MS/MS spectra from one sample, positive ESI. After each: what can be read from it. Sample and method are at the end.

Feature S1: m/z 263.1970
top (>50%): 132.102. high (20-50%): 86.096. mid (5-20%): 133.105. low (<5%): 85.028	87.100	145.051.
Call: Ion formula C12H27N2O4+; adduct and structure open. Class: Carboxylic acids and derivatives. RT 0.4 min.
Peaks:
- m/z 132.102 C6H14NO2+
- m/z 86.096 C5H12N+

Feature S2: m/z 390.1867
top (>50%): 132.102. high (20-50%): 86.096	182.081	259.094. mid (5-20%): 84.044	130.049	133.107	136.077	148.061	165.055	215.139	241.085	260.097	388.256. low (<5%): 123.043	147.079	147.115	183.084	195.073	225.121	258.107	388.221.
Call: C16H28N3O8+; most likely C16H27N3O8 as [M+H]+. No structure assigned. RT 0.5 min.
Peaks:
- m/z 258.107 C10H16N3O5+
- m/z 241.085 C15H13O3+
- m/z 215.139 C10H19N2O3+
- m/z 182.081 C9H12NO3+
- m/z 165.055 C9H9O3+
- m/z 148.061 C5H10NO4+
- m/z 136.077 C8H10NO+
- m/z 132.102 C6H14NO2+
- m/z 130.049 C5H8NO3+
- m/z 123.043 C7H7O2+
- m/z 86.096 C5H12N+
- m/z 84.044 C4H6NO+

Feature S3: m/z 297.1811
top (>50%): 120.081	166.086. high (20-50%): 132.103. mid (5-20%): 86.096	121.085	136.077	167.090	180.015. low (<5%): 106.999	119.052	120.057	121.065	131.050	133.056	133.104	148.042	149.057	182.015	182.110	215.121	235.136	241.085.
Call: Ion formula C15H25N2O4+; adduct and structure open. Class: Carboxylic acids and derivatives. RT 0.6 min.
Peaks:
- m/z 166.086 C9H12NO2+
- m/z 136.077 C8H10NO+
- m/z 132.103 C6H14NO2+
- m/z 120.081 C8H10N+
- m/z 86.096 C5H12N+

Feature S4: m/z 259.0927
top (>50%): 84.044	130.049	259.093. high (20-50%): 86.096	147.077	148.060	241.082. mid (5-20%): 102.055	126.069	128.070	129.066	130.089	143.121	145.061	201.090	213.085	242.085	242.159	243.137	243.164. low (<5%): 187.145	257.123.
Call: Ion formula C10H15N2O6+; adduct and structure open. Class: Carboxylic acids and derivatives. RT 0.6 min.
Peaks:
- m/z 259.093 C10H15N2O6+ (precursor)
- m/z 241.082 C10H13N2O5+ (H2O lost)
- m/z 213.085 C9H13N2O4+ (CH2O2 lost)
- m/z 148.060 C5H10NO4+
- m/z 147.077 C5H11N2O3+
- m/z 145.061 C5H9N2O3+
- m/z 130.049 C5H8NO3+
- m/z 129.066 C5H9N2O2+
- m/z 128.070 C6H10NO2+
- m/z 102.055 C4H8NO2+
- m/z 86.096 C5H12N+
- m/z 84.044 C4H6NO+

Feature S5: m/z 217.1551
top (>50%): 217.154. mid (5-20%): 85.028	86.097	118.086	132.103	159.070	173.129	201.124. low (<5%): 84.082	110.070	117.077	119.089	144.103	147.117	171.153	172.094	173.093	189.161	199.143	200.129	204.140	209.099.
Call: C10H21N2O3+; most likely C10H20N2O3 as [M+H]+. No structure assigned. Class: Carboxylic acids and derivatives. RT 0.8 min.
Peaks:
- m/z 217.154 C10H21N2O3+ (precursor)
- m/z 201.124 C9H17N2O3+ (CH4 lost)
- m/z 200.129 C10H18NO3+ (NH3 lost)
- m/z 199.143 C10H19N2O2+ (H2O lost)
- m/z 189.161 C9H21N2O2+ (CO lost)
- m/z 173.129 C8H17N2O2+ (C2H4O lost)
- m/z 173.093 C7H13N2O3+ (C3H8 lost)
- m/z 144.103 C7H14NO2+ (C3H7NO lost)
- m/z 132.103 C6H14NO2+ (C4H7NO lost)
- m/z 118.086 C5H12NO2+ (C5H9NO lost)
- m/z 86.097 C5H12N+
- m/z 85.028 C4H5O2+
- m/z 84.082 C5H10N+

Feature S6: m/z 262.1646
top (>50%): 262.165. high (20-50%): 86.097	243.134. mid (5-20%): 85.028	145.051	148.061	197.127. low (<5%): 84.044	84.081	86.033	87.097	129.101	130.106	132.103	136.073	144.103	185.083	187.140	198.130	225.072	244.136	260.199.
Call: [M+H]+ of CAR 5:0;O, C12H23NO5 (rule-based lipid annotation). RT 1.1 min.
Peaks:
- m/z 262.165 C12H24NO5+ (precursor)
- m/z 148.061 C5H10NO4+
- m/z 145.051 C6H9O4+
- m/z 144.103 C7H14NO2+
- m/z 132.103 C6H14NO2+
- m/z 86.097 C5H12N+
- m/z 85.028 C4H5O2+
- m/z 84.081 C5H10N+
- m/z 84.044 C4H6NO+

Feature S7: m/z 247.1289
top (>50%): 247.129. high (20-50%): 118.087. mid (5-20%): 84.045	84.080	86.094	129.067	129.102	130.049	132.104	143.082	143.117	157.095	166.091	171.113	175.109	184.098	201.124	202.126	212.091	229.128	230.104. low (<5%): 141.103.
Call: C10H19N2O5+; most likely C10H18N2O5 as [M+H]+. No structure assigned. Class: Carboxylic acids and derivatives. RT 1.1 min.
Peaks:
- m/z 247.129 C10H19N2O5+ (precursor)
- m/z 230.104 C10H16NO5+ (NH3 lost)
- m/z 212.091 C10H14NO4+ (H2O + NH3 lost)
- m/z 201.124 C9H17N2O3+ (CH2O2 lost)
- m/z 184.098 C9H14NO3+ (CH5NO2 lost)
- m/z 175.109 C7H15N2O3+ (C3H4O2 lost)
- m/z 171.113 C8H15N2O2+ (C2H4O3 lost)
- m/z 157.095 C7H13N2O2+ (C3H6O3 lost)
- m/z 143.117 C7H15N2O+
- m/z 143.082 C6H11N2O2+
- m/z 141.103 C7H13N2O+
- m/z 130.049 C5H8NO3+
- m/z 129.102 C6H13N2O+
- m/z 129.067 C5H9N2O2+
- m/z 118.087 C5H12NO2+
- m/z 84.080 C5H10N+
- m/z 84.045 C4H6NO+
Chance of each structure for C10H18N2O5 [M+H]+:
- 17% gamma-glutamylvaline, CC(C)C(NC(=O)CCC(N)C(=O)O)C(=O)O
- 7% 2-amino-5-[[(1S)-1-carboxybutyl]amino]-5-oxopentanoic acid, CCCC(NC(=O)CCC(N)C(=O)O)C(=O)O
- 76% something else

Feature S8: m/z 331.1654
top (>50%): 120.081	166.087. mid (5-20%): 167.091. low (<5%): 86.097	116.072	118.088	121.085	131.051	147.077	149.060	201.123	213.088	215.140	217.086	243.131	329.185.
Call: Ion formula C18H23N2O4+; adduct and structure open. RT 1.2 min.
Peaks:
- m/z 166.087 C9H12NO2+
- m/z 120.081 C8H10N+

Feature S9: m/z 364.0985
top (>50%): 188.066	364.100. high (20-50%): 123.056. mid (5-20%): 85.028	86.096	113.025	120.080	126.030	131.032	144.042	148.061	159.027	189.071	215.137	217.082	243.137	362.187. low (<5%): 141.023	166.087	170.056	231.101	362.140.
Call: C12H18N3O10+; most likely C12H17N3O10 as [M+H]+. No structure assigned. Class: Organooxygen compounds. RT 1.2 min.
Peaks:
- m/z 364.100 C12H18N3O10+ (precursor)
- m/z 217.082 C8H13N2O5+
- m/z 188.066 C6H10N3O4+
- m/z 170.056 C6H8N3O3+
- m/z 166.087 C9H12NO2+
- m/z 148.061 C5H10NO4+
- m/z 126.030 C4H4N3O2+
- m/z 123.056 C6H7N2O+
- m/z 120.080 C8H10N+
- m/z 86.096 C5H12N+
- m/z 85.028 C4H5O2+
Chance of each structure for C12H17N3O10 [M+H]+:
- 48% O=C(O)C1OC(OCCn2c([N+](=O)[O-])cnc2CO)C(O)C(O)C1O
- 8% O=C(O)C1OC(OCc2ncc([N+](=O)[O-])n2CCO)C(O)C(O)C1O (in silico)
- 44% something else

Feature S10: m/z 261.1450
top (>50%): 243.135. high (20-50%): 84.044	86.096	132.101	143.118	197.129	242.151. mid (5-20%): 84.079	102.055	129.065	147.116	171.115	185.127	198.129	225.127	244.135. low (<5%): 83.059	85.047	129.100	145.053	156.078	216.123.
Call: C11H21N2O5+; most likely C11H20N2O5 as [M+H]+. No structure assigned. Class: Carboxylic acids and derivatives. RT 1.4 min.
Peaks:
- m/z 243.135 C11H19N2O4+ (H2O lost)
- m/z 197.129 C10H17N2O2+ (CH2O2 + H2O lost)
- m/z 185.127 C9H17N2O2+ (C2H4O3 lost)
- m/z 143.118 C7H15N2O+
- m/z 132.101 C6H14NO2+
- m/z 129.065 C5H9N2O2+
- m/z 102.055 C4H8NO2+
- m/z 86.096 C5H12N+
- m/z 84.079 C5H10N+
- m/z 84.044 C4H6NO+
Chance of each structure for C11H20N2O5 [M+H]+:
- 17% Glu-Leu, CC(C)CC(NC(=O)C(N)CCC(=O)O)C(=O)O
- 14% glutamylisoleucine, CCC(C)C(NC(=O)C(N)CCC(=O)O)C(=O)O
- 5% gamma-Glutamylleucine, CC(C)CC(NC(=O)CCC(N)C(=O)O)C(=O)O
- 64% something else

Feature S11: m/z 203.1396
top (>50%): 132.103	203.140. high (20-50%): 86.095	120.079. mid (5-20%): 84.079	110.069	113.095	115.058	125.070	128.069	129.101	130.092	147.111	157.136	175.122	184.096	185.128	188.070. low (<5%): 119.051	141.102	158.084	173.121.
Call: C9H19N2O3+; most likely C9H18N2O3 as [M+H]+. No structure assigned. Class: Carboxylic acids and derivatives. RT 1.7 min.
Peaks:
- m/z 203.140 C9H19N2O3+ (precursor)
- m/z 185.128 C9H17N2O2+ (H2O lost)
- m/z 147.111 C6H15N2O2+ (C3H4O lost)
- m/z 141.102 C7H13N2O+ (C2H6O2 lost)
- m/z 132.103 C6H14NO2+ (C3H5NO lost)
- m/z 129.101 C6H13N2O+ (C3H6O2 lost)
- m/z 125.070 C6H9N2O+ (C3H10O2 lost)
- m/z 120.079 C8H10N+ (CH9NO3 lost)
- m/z 113.095 C7H13O+ (C2H6N2O2 lost)
- m/z 86.095 C5H12N+
- m/z 84.079 C5H10N+
Chance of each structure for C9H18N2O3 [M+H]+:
- 15% Ala-Ile, CCC(C)C(NC(=O)C(C)N)C(=O)O
- 7% Ala-Leu, CC(C)CC(NC(=O)C(C)N)C(=O)O
- 78% something else

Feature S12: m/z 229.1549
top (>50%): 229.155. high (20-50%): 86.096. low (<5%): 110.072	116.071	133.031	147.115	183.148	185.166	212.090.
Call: C11H21N2O3+; most likely C11H20N2O3 as [M+H]+. No structure assigned. Class: Carboxylic acids and derivatives. RT 1.7 min.
Peaks:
- m/z 229.155 C11H21N2O3+ (precursor)
- m/z 185.166 C10H21N2O+ (CO2 lost)
- m/z 183.148 C10H19N2O+ (CH2O2 lost)
- m/z 86.096 C5H12N+

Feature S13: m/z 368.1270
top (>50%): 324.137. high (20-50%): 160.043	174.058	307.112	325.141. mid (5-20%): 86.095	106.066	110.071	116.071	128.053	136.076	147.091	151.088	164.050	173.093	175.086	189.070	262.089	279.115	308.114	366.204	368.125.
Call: C16H22N3O5S+; most likely C16H21N3O5S as [M+H]+. No structure assigned. Class: Carboxylic acids and derivatives. RT 1.7 min.
Peaks:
- m/z 368.125 C16H22N3O5S+ (precursor)
- m/z 324.137 C15H22N3O3S+ (CO2 lost)
- m/z 307.112 C15H19N2O3S+ (CH3NO2 lost)
- m/z 279.115 C14H19N2O2S+ (C2H3NO3 lost)
- m/z 262.089 C14H16NO2S+
- m/z 175.086 C10H11N2O+
- m/z 174.058 C7H12NO2S+
- m/z 173.093 C7H13N2O3+
- m/z 160.043 C6H10NO2S+
- m/z 147.091 C9H11N2+
- m/z 136.076 C8H10NO+
- m/z 128.053 C6H10NS+
- m/z 116.071 C5H10NO2+
- m/z 110.071 C5H8N3+
- m/z 106.066 C7H8N+
- m/z 86.095 C5H12N+
Chance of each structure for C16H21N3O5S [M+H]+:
- 51% CC1(C)SC(C(NC(=O)C(N)c2ccccc2)C(=O)O)NC1C(=O)O
- 49% something else

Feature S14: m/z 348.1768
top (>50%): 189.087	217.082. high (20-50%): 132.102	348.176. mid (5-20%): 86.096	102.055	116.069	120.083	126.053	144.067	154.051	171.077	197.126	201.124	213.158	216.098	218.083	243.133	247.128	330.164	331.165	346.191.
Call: C14H26N3O7+; most likely C14H25N3O7 as [M+H]+. No structure assigned. RT 1.8 min.
Peaks:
- m/z 348.176 C14H26N3O7+ (precursor)
- m/z 330.164 C14H24N3O6+ (H2O lost)
- m/z 247.128 C10H19N2O5+
- m/z 243.133 C11H19N2O4+
- m/z 217.082 C8H13N2O5+
- m/z 216.098 C8H14N3O4+
- m/z 213.158 C11H21N2O2+
- m/z 201.124 C9H17N2O3+
- m/z 197.126 C10H17N2O2+
- m/z 189.087 C7H13N2O4+
- m/z 171.077 C7H11N2O3+
- m/z 154.051 C7H8NO3+
- m/z 144.067 C6H10NO3+
- m/z 132.102 C6H14NO2+
- m/z 116.069 C5H10NO2+
- m/z 102.055 C4H8NO2+
- m/z 86.096 C5H12N+

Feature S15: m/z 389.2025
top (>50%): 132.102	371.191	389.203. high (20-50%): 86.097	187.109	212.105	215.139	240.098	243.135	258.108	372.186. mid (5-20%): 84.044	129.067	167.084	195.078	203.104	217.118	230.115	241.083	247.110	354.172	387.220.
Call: C16H29N4O7+; most likely C16H28N4O7 as [M+H]+. No structure assigned. RT 1.8 min.
Peaks:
- m/z 389.203 C16H29N4O7+ (precursor)
- m/z 371.191 C16H27N4O6+ (H2O lost)
- m/z 258.108 C10H16N3O5+
- m/z 247.110 C13H15N2O3+
- m/z 243.135 C11H19N2O4+
- m/z 241.083 C10H13N2O5+
- m/z 240.098 C10H14N3O4+
- m/z 217.118 C9H17N2O4+
- m/z 215.139 C10H19N2O3+
- m/z 203.104 C8H15N2O4+
- m/z 187.109 C8H15N2O3+
- m/z 167.084 C13H11+
- m/z 132.102 C6H14NO2+
- m/z 129.067 C5H9N2O2+
- m/z 86.097 C5H12N+
- m/z 84.044 C4H6NO+

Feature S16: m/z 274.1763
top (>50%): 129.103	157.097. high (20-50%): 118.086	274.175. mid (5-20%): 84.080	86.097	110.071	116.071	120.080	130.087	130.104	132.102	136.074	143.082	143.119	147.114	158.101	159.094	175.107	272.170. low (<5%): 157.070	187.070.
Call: C12H24N3O4+; most likely C12H23N3O4 as [M+H]+. No structure assigned. RT 1.9 min.
Peaks:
- m/z 187.070 C7H11N2O4+ (C5H13N lost)
- m/z 175.107 C7H15N2O3+ (C5H9NO lost)
- m/z 157.097 C7H13N2O2+
- m/z 147.114 C6H15N2O2+
- m/z 143.119 C7H15N2O+
- m/z 143.082 C6H11N2O2+
- m/z 136.074 C8H10NO+
- m/z 132.102 C6H14NO2+
- m/z 130.087 C6H12NO2+
- m/z 129.103 C6H13N2O+
- m/z 120.080 C8H10N+
- m/z 118.086 C5H12NO2+
- m/z 116.071 C5H10NO2+
- m/z 110.071 C5H8N3+
- m/z 86.097 C5H12N+
- m/z 84.080 C5H10N+

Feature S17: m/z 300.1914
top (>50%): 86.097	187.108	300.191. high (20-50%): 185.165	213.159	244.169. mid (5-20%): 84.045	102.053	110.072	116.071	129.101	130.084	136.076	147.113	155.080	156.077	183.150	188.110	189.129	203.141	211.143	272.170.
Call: C14H26N3O4+; most likely C14H25N3O4 as [M+H]+. No structure assigned. RT 1.9 min.
Peaks:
- m/z 300.191 C14H26N3O4+ (precursor)
- m/z 213.159 C11H21N2O2+ (C3H5NO2 lost)
- m/z 211.143 C11H19N2O2+ (C3H7NO2 lost)
- m/z 203.141 C9H19N2O3+ (C5H7NO lost)
- m/z 189.129 C13H17O+
- m/z 187.108 C8H15N2O3+
- m/z 185.165 C10H21N2O+
- m/z 183.150 C10H19N2O+
- m/z 156.077 C6H10N3O2+
- m/z 155.080 C7H11N2O2+
- m/z 147.113 C6H15N2O2+
- m/z 136.076 C8H10NO+
- m/z 129.101 C6H13N2O+
- m/z 116.071 C5H10NO2+
- m/z 110.072 C5H8N3+
- m/z 86.097 C5H12N+
- m/z 84.045 C4H6NO+
Chance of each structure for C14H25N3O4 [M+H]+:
- 14% Ile-Pro-Ala, CCC(C)C(N)C(=O)N1CCCC1C(=O)NC(C)C(=O)O
- 10% Leu-Pro-Ala, CC(C)CC(N)C(=O)N1CCCC1C(=O)NC(C)C(=O)O
- 76% something else

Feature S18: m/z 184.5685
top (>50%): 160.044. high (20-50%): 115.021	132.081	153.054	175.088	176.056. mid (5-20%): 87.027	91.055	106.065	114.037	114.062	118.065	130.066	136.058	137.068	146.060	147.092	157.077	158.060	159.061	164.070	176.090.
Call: No confident match or formula. RT 1.9 min.

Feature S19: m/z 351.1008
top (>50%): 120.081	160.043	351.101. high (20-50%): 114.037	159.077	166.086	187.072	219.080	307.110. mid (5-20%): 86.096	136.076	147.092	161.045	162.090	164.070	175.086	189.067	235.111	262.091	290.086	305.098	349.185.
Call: C16H19N2O5S+; most likely C16H18N2O5S as [M+H]+. No structure assigned. RT 2.0 min.
Peaks:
- m/z 351.101 C16H19N2O5S+ (precursor)
- m/z 307.110 C15H19N2O3S+ (CO2 lost)
- m/z 305.098 C15H17N2O3S+ (CH2O2 lost)
- m/z 290.086 C15H16NO3S+ (CH3NO2 lost)
- m/z 262.091 C14H16NO2S+ (C2H3NO3 lost)
- m/z 219.080 C8H15N2O3S+
- m/z 189.067 C10H9N2O2+
- m/z 187.072 C7H11N2O4+
- m/z 175.086 C10H11N2O+
- m/z 166.086 C9H12NO2+
- m/z 164.070 C9H10NO2+
- m/z 162.090 C10H12NO+
- m/z 160.043 C6H10NO2S+
- m/z 159.077 C6H11N2O3+
- m/z 147.092 C9H11N2+
- m/z 136.076 C8H10NO+
- m/z 120.081 C8H10N+
- m/z 114.037 C5H8NS+
- m/z 86.096 C5H12N+
Chance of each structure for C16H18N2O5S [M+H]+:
- 8% penicillin v, CC1(C)SC2C(NC(=O)COc3ccccc3)C(=O)N2C1C(=O)O
- 6% Penicillin X, CC1(C)SC2C(NC(=O)Cc3ccc(O)cc3)C(=O)N2C1C(=O)O
- 3% CC1CSC2C(NC(=O)C(O)c3ccccc3)C(=O)N2C1C(=O)O
- 83% something else

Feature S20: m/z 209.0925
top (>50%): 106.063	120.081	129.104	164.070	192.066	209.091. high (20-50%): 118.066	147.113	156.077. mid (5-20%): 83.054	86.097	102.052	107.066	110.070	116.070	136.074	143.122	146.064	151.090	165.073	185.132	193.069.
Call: Ion formula C10H13N2O3+; adduct and structure open. RT 2.0 min.
Peaks:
- m/z 209.091 C10H13N2O3+ (precursor)
- m/z 192.066 C10H10NO3+ (NH3 lost)
- m/z 164.070 C9H10NO2+ (CH3NO lost)
- m/z 136.074 C8H10NO+ (C2H3NO2 lost)
- m/z 120.081 C8H10N+ (C2H3NO3 lost)
- m/z 118.066 C8H8N+ (C2H5NO3 lost)
- m/z 116.070 C5H10NO2+ (C5H3NO lost)
- m/z 106.063 C7H8N+
Chance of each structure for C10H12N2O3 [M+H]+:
- 13% 2-[[(2S)-2-amino-2-phenylacetyl]amino]acetic acid, NC(C(=O)NCC(=O)O)c1ccccc1
- 87% something else

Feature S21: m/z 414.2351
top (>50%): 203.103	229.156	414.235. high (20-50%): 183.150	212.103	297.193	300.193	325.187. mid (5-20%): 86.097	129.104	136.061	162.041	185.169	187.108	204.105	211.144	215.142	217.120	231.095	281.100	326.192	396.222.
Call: C18H32N5O6+; most likely C18H31N5O6 as [M+H]+. No structure assigned. Class: Polypeptides. RT 2.0 min.
Peaks:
- m/z 414.235 C18H32N5O6+ (precursor)
- m/z 396.222 C18H30N5O5+ (H2O lost)
- m/z 325.187 C15H25N4O4+ (C3H7NO2 lost)
- m/z 300.193 C14H26N3O4+
- m/z 297.193 C14H25N4O3+
- m/z 281.100 C14H17O6+
- m/z 229.156 C11H21N2O3+
- m/z 217.120 C9H17N2O4+
- m/z 215.142 C15H19O+
- m/z 212.103 C9H14N3O3+
- m/z 211.144 C11H19N2O2+
- m/z 203.103 C8H15N2O4+
- m/z 187.108 C8H15N2O3+
- m/z 183.150 C10H19N2O+
- m/z 129.104 C6H13N2O+
- m/z 86.097 C5H12N+
Chance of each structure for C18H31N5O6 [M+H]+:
- 5% CCC(C)C(NC(=O)C1CCCN1C(=O)C(N)CC(N)=O)C(=O)NC(C)C(=O)O (in silico)
- 4% CC(C)CC(NC(=O)C1CCCN1C(=O)CNC(=O)CN)C(=O)NC(C)C(=O)O
- 3% CC(C)CC(NC(=O)C1CCCN1C(=O)C(N)CC(N)=O)C(=O)NC(C)C(=O)O (in silico)
- 88% something else

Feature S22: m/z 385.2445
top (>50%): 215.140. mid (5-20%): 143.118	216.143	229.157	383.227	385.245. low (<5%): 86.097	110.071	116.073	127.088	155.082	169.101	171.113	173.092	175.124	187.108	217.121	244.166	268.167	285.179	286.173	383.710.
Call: C18H33N4O5+; most likely C18H32N4O5 as [M+H]+. No structure assigned. Class: Polypeptides. RT 2.1 min.
Peaks:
- m/z 385.245 C18H33N4O5+ (precursor)
- m/z 215.140 C10H19N2O3+
- m/z 143.118 C7H15N2O+
Chance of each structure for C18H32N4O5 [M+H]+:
- 9% CC(C)CC(NC(=O)CN)C(=O)N1CCCC1C(=O)NC(C(=O)O)C(C)C (in silico)
- 8% CCC(C)C(NC(=O)CN)C(=O)N1CCCC1C(=O)NC(C(=O)O)C(C)C (in silico)
- 83% something else

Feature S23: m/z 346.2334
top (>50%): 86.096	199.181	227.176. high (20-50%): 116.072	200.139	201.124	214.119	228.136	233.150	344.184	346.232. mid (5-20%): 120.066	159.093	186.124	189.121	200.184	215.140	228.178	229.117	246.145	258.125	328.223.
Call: C16H32N3O5+; most likely C16H31N3O5 as [M+H]+. No structure assigned. RT 2.1 min.
Peaks:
- m/z 346.232 C16H32N3O5+ (precursor)
- m/z 328.223 C16H30N3O4+ (H2O lost)
- m/z 246.145 C10H20N3O4+
- m/z 233.150 C10H21N2O4+
- m/z 229.117 C10H17N2O4+
- m/z 227.176 C12H23N2O2+
- m/z 215.140 C10H19N2O3+
- m/z 214.119 C9H16N3O3+
- m/z 201.124 C9H17N2O3+
- m/z 200.139 C9H18N3O2+
- m/z 199.181 C11H23N2O+
- m/z 186.124 C8H16N3O2+
- m/z 159.093 C10H11N2+
- m/z 120.066 C4H10NO3+
- m/z 116.072 C5H10NO2+
- m/z 86.096 C5H12N+

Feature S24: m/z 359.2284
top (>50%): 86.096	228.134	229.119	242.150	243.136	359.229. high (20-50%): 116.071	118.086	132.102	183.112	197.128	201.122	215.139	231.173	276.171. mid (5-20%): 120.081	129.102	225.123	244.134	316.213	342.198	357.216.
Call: C16H31N4O5+; most likely C16H30N4O5 as [M+H]+. No structure assigned. RT 2.2 min.
Peaks:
- m/z 359.229 C16H31N4O5+ (precursor)
- m/z 276.171 C15H22N3O2+ (CH9NO3 lost)
- m/z 244.134 C15H18NO2+
- m/z 243.136 C11H19N2O4+
- m/z 242.150 C11H20N3O3+
- m/z 229.119 C10H17N2O4+
- m/z 228.134 C10H18N3O3+
- m/z 225.123 C11H17N2O3+
- m/z 215.139 C10H19N2O3+
- m/z 201.122 C9H17N2O3+
- m/z 197.128 C10H17N2O2+
- m/z 183.112 C9H15N2O2+
- m/z 132.102 C6H14NO2+
- m/z 129.102 C6H13N2O+
- m/z 120.081 C8H10N+
- m/z 118.086 C5H12NO2+
- m/z 116.071 C5H10NO2+
- m/z 86.096 C5H12N+

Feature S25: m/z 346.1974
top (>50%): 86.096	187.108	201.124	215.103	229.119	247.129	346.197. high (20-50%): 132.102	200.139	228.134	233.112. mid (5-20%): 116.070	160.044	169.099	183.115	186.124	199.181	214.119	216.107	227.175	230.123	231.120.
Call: C15H28N3O6+; most likely C15H27N3O6 as [M+H]+. No structure assigned. RT 2.3 min.
Peaks:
- m/z 346.197 C15H28N3O6+ (precursor)
- m/z 247.129 C10H19N2O5+ (C5H9NO lost)
- m/z 233.112 C9H17N2O5+
- m/z 229.119 C10H17N2O4+
- m/z 228.134 C10H18N3O3+
- m/z 227.175 C12H23N2O2+
- m/z 215.103 C9H15N2O4+
- m/z 214.119 C9H16N3O3+
- m/z 201.124 C9H17N2O3+
- m/z 200.139 C9H18N3O2+
- m/z 199.181 C11H23N2O+
- m/z 187.108 C8H15N2O3+
- m/z 186.124 C8H16N3O2+
- m/z 183.115 C9H15N2O2+
- m/z 169.099 C8H13N2O2+
- m/z 132.102 C6H14NO2+
- m/z 116.070 C5H10NO2+
- m/z 86.096 C5H12N+

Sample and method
Organism or sample type: Mus musculus
MS platform: maXis
Study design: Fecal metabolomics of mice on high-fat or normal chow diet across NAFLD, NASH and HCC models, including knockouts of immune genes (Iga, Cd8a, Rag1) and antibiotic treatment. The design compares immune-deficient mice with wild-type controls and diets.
Sample metadata: material: feces; treatment: high-fat diet; strain: C57Bl/6; health: NASH, obesity, HCC,CD8KO, ABX; genotype: Cd8a knockout; extract: ethanol-water (9:1); method: reverse phase C18, ESI positive, maXis Impact HD; antibiotics: ampicillin, vancomycin, neomycin, metronidazole; time: 11 months
Title: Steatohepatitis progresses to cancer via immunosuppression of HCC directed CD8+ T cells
